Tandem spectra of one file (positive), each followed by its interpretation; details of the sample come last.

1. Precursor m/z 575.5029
575.505: 1.000 precursor
95.085: 0.416 C7H11+
109.101: 0.292 C8H13+
263.238: 0.210 C18H31O+
123.117: 0.197 C9H15+
239.238: 0.112 C16H31O+
137.133: 0.111 C10H17+
121.101: 0.107 C9H13+
97.101: 0.099 C7H13+
135.117: 0.084 C10H15+
245.227: 0.064 C18H29+
163.149: 0.062 C12H19+
149.133: 0.061 C11H17+
107.086: 0.060 C8H11+
93.070: 0.060 C7H9+
133.101: 0.059 C10H13+
161.133: 0.052 C12H17+
175.148: 0.048 C13H19+
Interpretation: Composition C37H67O4+; not identified further. Likely class: Glycerolipids. (p = 0.99). RT 1665 s.

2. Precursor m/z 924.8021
603.537: 1.000 C39H71O4+
625.520: 0.651 C41H69O4+
339.289: 0.530 C21H39O3+
651.534: 0.375 C43H71O4+
95.085: 0.371 C7H11+
265.253: 0.321 C18H33O+
575.500: 0.275
109.101: 0.267 C8H13+
203.180: 0.262 C15H23+
577.521: 0.243 C37H69O4+
135.117: 0.234 C10H15+
133.102: 0.223 C10H13+
119.086: 0.197 C9H11+
93.070: 0.182 C7H9+
121.101: 0.178 C9H13+
91.054: 0.176 C7H7+
627.538: 0.170 C41H71O4+
105.070: 0.163 C8H9+
Interpretation: Level 3: TG 56:6 | C59H102O6 | [M+NH4]+. RT 1654 s.

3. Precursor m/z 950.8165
651.536: 1.000 C43H71O4+
95.085: 0.849 C7H11+
653.552: 0.682 C43H73O4+
603.536: 0.652 C39H71O4+
601.521: 0.607 C39H69O4+
121.101: 0.600 C9H13+
109.101: 0.560 C8H13+
135.117: 0.484 C10H15+
629.552: 0.477 C41H73O4+
133.101: 0.421 C10H13+
131.086: 0.409 C10H11+
119.086: 0.403 C9H11+
91.054: 0.396 C7H7+
339.290: 0.386 C21H39O3+
93.070: 0.381 C7H9+
265.253: 0.347 C18H33O+
652.540: 0.343
203.180: 0.341 C15H23+
Interpretation: Lipid: TG 58:7 (C61H104O6, [M+NH4]+). RT 1658 s.

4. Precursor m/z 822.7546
523.474: 1.000 C33H63O4+
549.489: 0.964 C35H65O4+
577.520: 0.773 C37H69O4+
95.086: 0.205 C7H11+
109.101: 0.139 C8H13+
265.253: 0.133 C18H33O+
239.238: 0.110 C16H31O+
211.206: 0.099 C14H27O+
521.458: 0.087 C33H61O4+
97.101: 0.081 C7H13+
123.117: 0.079 C9H15+
605.552: 0.076 C39H73O4+
551.504: 0.059 C35H67O4+
121.101: 0.054 C9H13+
111.117: 0.052 C8H15+
137.133: 0.049 C10H17+
247.242: 0.046 C18H31+
135.117: 0.044 C10H15+
Interpretation: Lipid: TG 48:1 (C51H96O6, [M+NH4]+). RT 1661 s.

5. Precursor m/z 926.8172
577.521: 1.000 C37H69O4+
627.536: 0.770 C41H71O4+
653.552: 0.622 C43H73O4+
603.536: 0.501 C39H71O4+
95.085: 0.422 C7H11+
339.290: 0.334 C21H39O3+
109.101: 0.297 C8H13+
121.101: 0.296 C9H13+
315.269: 0.287 C22H35O+
265.253: 0.267 C18H33O+
135.117: 0.260 C10H15+
629.552: 0.168 C41H73O4+
203.180: 0.165 C15H23+
123.117: 0.162 C9H15+
133.101: 0.162 C10H13+
578.523: 0.160
107.086: 0.157 C8H11+
119.086: 0.157 C9H11+
Interpretation: triacylglycerol; TG 56:5; C59H104O6; [M+NH4]+. Only the total of carbons and double bonds is known. RT 1679 s.

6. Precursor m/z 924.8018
603.536: 1.000 C39H71O4+
203.180: 0.368 C15H23+
341.306: 0.256 C21H41O3+
95.086: 0.241 C7H11+
119.086: 0.209 C9H11+
339.290: 0.202 C21H39O3+
133.102: 0.196 C10H13+
337.275: 0.193 C21H37O3+
91.054: 0.180 C7H7+
105.070: 0.169 C8H9+
269.227: 0.167 C20H29+
121.101: 0.159 C9H13+
625.520: 0.156 C41H69O4+
109.101: 0.152 C8H13+
627.537: 0.151 C41H71O4+
623.506: 0.134 C41H67O4+
131.086: 0.120 C10H11+
147.117: 0.114 C11H15+
Interpretation: Lipid: TG 56:6 (C59H102O6, [M+NH4]+). Only the total of carbons and double bonds is known. RT 1663 s.

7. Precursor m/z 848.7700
549.488: 1.000 C35H65O4+
603.535: 0.386 C39H71O4+
575.504: 0.210 C37H67O4+
577.517: 0.207
265.252: 0.173 C18H33O+
95.086: 0.111 C7H11+
135.117: 0.082 C10H15+
109.101: 0.073 C8H13+
121.102: 0.070 C9H13+
97.102: 0.065 C7H13+
111.117: 0.055 C8H15+
211.204: 0.048
123.117: 0.047 C9H15+
339.288: 0.045 C21H39O3+
149.131: 0.039
330.216: 0.032
464.380: 0.032
711.558: 0.030
Interpretation: triacylglycerol; TG 50:2; C53H98O6; [M+NH4]+. Sum composition; the individual chains are not resolved. RT 1659 s.

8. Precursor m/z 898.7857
577.535: 1.000 C41H69O+
881.761: 0.466 C57H101O6+ (loss of NH3)
625.521: 0.185 C41H69O4+
599.527: 0.135 C36H71O6+
287.245: 0.058
575.613: 0.030
863.779: 0.030
269.211: 0.026
313.290: 0.021
Interpretation: Likely formula C57H100O6 ([M+NH4]+, ion C57H104NO6+). Likely class: Glycerolipids. (p = 0.93). RT 1657 s.

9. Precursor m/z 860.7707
563.505: 1.000 C36H67O4+
561.489: 0.752 C36H65O4+
601.520: 0.693 C39H69O4+
95.085: 0.238 C7H11+
575.504: 0.184 C37H67O4+
587.504: 0.183 C38H67O4+
109.101: 0.170 C8H13+
263.237: 0.153 C18H31O+
265.253: 0.134 C18H33O+
123.117: 0.125 C9H15+
135.117: 0.095 C10H15+
121.101: 0.094 C9H13+
225.222: 0.076 C15H29O+
97.101: 0.066 C7H13+
149.132: 0.064 C11H17+
247.242: 0.052 C18H31+
137.133: 0.049 C10H17+
93.070: 0.049 C7H9+
Interpretation: [M+NH4]+ of TG 51:3, C54H98O6 (rule-based lipid annotation). RT 1650 s.

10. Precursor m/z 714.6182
369.352: 1.000 C27H45+
147.117: 0.172 C11H15+
161.132: 0.159 C12H17+
135.117: 0.131 C10H15+
243.210: 0.097 C18H27+
257.228: 0.097
149.133: 0.095 C11H17+
109.101: 0.091 C8H13+
203.181: 0.072
259.247: 0.071
211.024: 0.065
576.772: 0.058
249.890: 0.057
648.288: 0.057
459.880: 0.057
166.178: 0.055
336.130: 0.055
629.648: 0.053
Interpretation: Fragments are those of a cholesteryl ester. Mass fits CE 22:6, C49H76O2, as [M+NH4]+. RT 1675 s.

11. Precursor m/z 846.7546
573.489: 1.000 C37H65O4+
551.505: 0.688 C35H67O4+
547.474: 0.482 C35H63O4+
575.505: 0.358 C37H67O4+
603.536: 0.344 C39H71O4+
577.520: 0.322 C37H69O4+
95.085: 0.318 C7H11+
549.489: 0.307 C35H65O4+
313.275: 0.268 C19H37O3+
109.101: 0.249 C8H13+
121.101: 0.189 C9H13+
239.237: 0.174 C16H31O+
123.117: 0.172 C9H15+
135.117: 0.162 C10H15+
605.552: 0.156 C39H73O4+
265.253: 0.137 C18H33O+
97.101: 0.123 C7H13+
339.290: 0.119 C21H39O3+
Interpretation: Lipid: TG 50:3 (C53H96O6, [M+NH4]+). RT 1651 s.

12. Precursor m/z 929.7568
929.760: 1.000 precursor
647.503: 0.228
625.519: 0.181
648.507: 0.094
603.536: 0.088 C39H71O4+
626.524: 0.068
673.518: 0.060 C43H70NaO4+
339.290: 0.044 C21H39O3+
649.517: 0.035 C41H70NaO4+
604.540: 0.033
651.537: 0.031 C43H71O4+
265.253: 0.025 C18H33O+
674.523: 0.024
327.230: 0.023 C20H32NaO2+
599.503: 0.022
577.521: 0.021 C37H69O4+
597.487: 0.020
95.086: 0.019 C7H11+
Interpretation: Ion formula probably C59H102NaO6+. RT 1655 s.

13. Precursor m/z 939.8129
291.232: 1.000 C19H31O2+
95.085: 0.267 C7H11+
854.726: 0.205 C54H96NO6+ (loss of C5H11N)
659.658: 0.152
121.101: 0.148 C9H13+
347.255: 0.139 C17H35N2O5+
642.565: 0.137 C38H76NO6+
135.119: 0.135
123.117: 0.127 C9H15+
506.180: 0.119
133.101: 0.117 C10H13+
649.825: 0.115
119.087: 0.115
336.286: 0.114
425.424: 0.112
186.976: 0.100
177.158: 0.098
99.870: 0.095
Interpretation: Composition C59H107N2O6+; not identified further. This ion alone may not settle the call. (p = 0.94). RT 1658 s.

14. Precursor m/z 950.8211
603.536: 1.000 C39H71O4+
651.537: 0.377 C43H71O4+
95.085: 0.245 C7H11+
265.253: 0.187 C18H33O+
121.101: 0.182 C9H13+
109.101: 0.156 C8H13+
135.117: 0.150 C10H15+
339.290: 0.128 C21H39O3+
91.054: 0.102 C7H7+
93.070: 0.100 C7H9+
97.101: 0.097 C7H13+
119.086: 0.095 C9H11+
123.117: 0.095 C9H15+
649.520: 0.090 C43H69O4+
133.102: 0.089 C10H13+
107.086: 0.088 C8H11+
105.070: 0.084 C8H9+
295.243: 0.082 C22H31+
Interpretation: [M+NH4]+ of TG 58:7, C61H104O6 (rule-based lipid annotation). RT 1670 s.

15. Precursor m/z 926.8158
627.536: 1.000 C41H71O4+
629.552: 0.904 C41H73O4+
601.520: 0.439 C39H69O4+
603.536: 0.424 C39H71O4+
95.085: 0.386 C7H11+
599.505: 0.323 C39H67O4+
121.101: 0.268 C9H13+
109.101: 0.266 C8H13+
135.117: 0.245 C10H15+
265.253: 0.229 C18H33O+
123.117: 0.167 C9H15+
263.238: 0.152 C18H31O+
149.133: 0.144 C11H17+
628.540: 0.135
93.070: 0.128 C7H9+
107.086: 0.125 C8H11+
339.290: 0.120 C21H39O3+
630.556: 0.115
Interpretation: [M+NH4]+ of TG 56:5, C59H104O6 (rule-based lipid annotation). RT 1671 s.

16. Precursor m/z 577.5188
577.519: 1.000 precursor
95.085: 0.390 C7H11+
109.101: 0.283 C8H13+
265.253: 0.175 C18H33O+
97.101: 0.167 C7H13+
135.117: 0.153 C10H15+
121.101: 0.151 C9H13+
123.117: 0.143 C9H15+
239.238: 0.128 C16H31O+
149.133: 0.082 C11H17+
247.243: 0.081 C18H31+
137.133: 0.079 C10H17+
111.117: 0.078 C8H15+
151.149: 0.048 C11H19+
93.070: 0.045 C7H9+
107.086: 0.043 C8H11+
163.149: 0.039 C12H19+
165.164: 0.038 C12H21+
Interpretation: Composition C37H69O4+; not identified further. Likely class: Glycerolipids. (p = 1.00). RT 1666 s.

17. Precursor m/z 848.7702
575.505: 1.000 C37H67O4+
551.505: 0.610 C35H67O4+
549.489: 0.155 C35H65O4+
95.085: 0.128 C7H11+
239.238: 0.118 C16H31O+
109.101: 0.103 C8H13+
123.117: 0.075 C9H15+
263.238: 0.061 C18H31O+
603.536: 0.057 C39H71O4+
577.519: 0.056 C37H69O4+
313.275: 0.051 C19H37O3+
137.133: 0.041 C10H17+
97.101: 0.040 C7H13+
121.102: 0.026
135.117: 0.024
245.227: 0.024
265.253: 0.021
149.133: 0.020
Interpretation: Lipid: TG 50:2 (C53H98O6, [M+NH4]+). RT 1669 s.

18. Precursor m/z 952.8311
653.552: 1.000 C43H73O4+
603.536: 0.704 C39H71O4+
654.556: 0.610
95.086: 0.521 C7H11+
135.117: 0.396 C10H15+
121.101: 0.392 C9H13+
265.253: 0.380 C18H33O+
604.540: 0.370
109.101: 0.342 C8H13+
577.521: 0.334 C37H69O4+
679.569: 0.270 C45H75O4+
339.291: 0.258 C21H39O3+
315.269: 0.229 C22H35O+
119.086: 0.202 C9H11+
133.102: 0.199 C10H13+
680.572: 0.192
131.086: 0.191 C10H11+
91.054: 0.186 C7H7+
Interpretation: [M+NH4]+ of TG 58:6, C61H106O6 (rule-based lipid annotation). RT 1678 s.

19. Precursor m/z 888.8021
589.521: 1.000 C38H69O4+
601.519: 0.588 C39H69O4+
591.536: 0.495 C38H71O4+
95.085: 0.284 C7H11+
603.536: 0.278 C39H71O4+
265.253: 0.175 C18H33O+
109.101: 0.150 C8H13+
123.117: 0.144 C9H15+
135.116: 0.127 C10H15+
121.102: 0.125 C9H13+
149.133: 0.098 C11H17+
615.530: 0.097
97.101: 0.093 C7H13+
263.239: 0.074
137.133: 0.071 C10H17+
632.626: 0.065
247.244: 0.063
872.759: 0.061
Interpretation: triacylglycerol; TG 53:3; C56H102O6; [M+NH4]+. RT 1678 s.

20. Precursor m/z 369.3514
369.353: 1.000 precursor
147.117: 0.182 C11H15+
161.133: 0.176 C12H17+
135.117: 0.134 C10H15+
109.101: 0.093 C8H13+
175.149: 0.088 C13H19+
149.133: 0.078 C11H17+
243.211: 0.076 C18H27+
215.180: 0.074 C16H23+
259.243: 0.073 C19H31+
95.086: 0.068 C7H11+
189.164: 0.058 C14H21+
257.227: 0.058 C19H29+
123.117: 0.054 C9H15+
287.274: 0.054 C21H35+ (loss of C6H10)
203.180: 0.053 C15H23+
233.227: 0.048 C17H29+
273.258: 0.045 C20H33+ (loss of C7H12)
Interpretation: Composition C27H45+; not identified further. Likely class: Steroids and steroid derivatives. (p = 1.00). RT 1674 s.

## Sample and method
Species: Homo sapiens
Instrument: LTQ Velos ETD
Run details: method: LC-MS/MS lipidomics positive mode; clinical group: reference population, no known metabolic disease; material: blood plasma
Study: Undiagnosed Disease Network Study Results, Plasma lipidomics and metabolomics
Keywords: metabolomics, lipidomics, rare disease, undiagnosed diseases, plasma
